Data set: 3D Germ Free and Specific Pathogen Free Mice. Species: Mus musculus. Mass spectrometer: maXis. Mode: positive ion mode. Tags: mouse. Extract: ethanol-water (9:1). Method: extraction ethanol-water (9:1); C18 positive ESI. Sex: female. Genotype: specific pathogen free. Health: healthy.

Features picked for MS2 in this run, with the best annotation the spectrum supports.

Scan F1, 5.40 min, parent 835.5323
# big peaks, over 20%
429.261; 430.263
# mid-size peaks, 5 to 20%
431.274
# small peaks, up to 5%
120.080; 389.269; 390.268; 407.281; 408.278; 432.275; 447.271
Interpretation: Ion formula C48H76NaO10+; adduct and structure open. Class: Steroids and steroid derivatives.

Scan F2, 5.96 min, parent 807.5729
# big peaks, over 20%
415.285 [C26H39O4+]; 416.285
# mid-size peaks, 5 to 20%
215.146; 281.830; 328.815; 367.432; 413.268; 414.263; 417.284; 419.247
Interpretation: Ion formula C48H80NaO8+; adduct and structure open.

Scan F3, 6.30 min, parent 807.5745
# big peaks, over 20%
415.282; 416.284; 433.290
# mid-size peaks, 5 to 20%
357.279 [C24H37O2+]; 358.279; 417.291; 434.298
# small peaks, up to 5%
359.288; 415.369; 805.528
Interpretation: Ion formula C48H80NaO8+; adduct and structure open.

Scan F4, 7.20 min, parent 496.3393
# big peaks, over 20%
86.093; 104.106; 184.074 [C5H15NO4P+]; 339.289 [C21H39O3+]; 496.341 [precursor]
# mid-size peaks, 5 to 20%
125.001; 160.081; 233.980; 262.262; 329.193
Interpretation: Lipid: LPC 16:0 (C24H50NO7P, [M+H]+).

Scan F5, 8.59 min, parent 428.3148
# big peaks, over 20%
120.081 [C8H10N+]
# mid-size peaks, 5 to 20%
93.070 [C7H9+]; 107.086 [C8H11+]; 132.100; 132.892; 143.078; 166.085 [C9H12NO2+]; 303.290; 317.246 [C21H33O2+]; 321.284
Interpretation: C27H42NO3+; most likely C27H41NO3 as [M+H]+. No structure assigned.
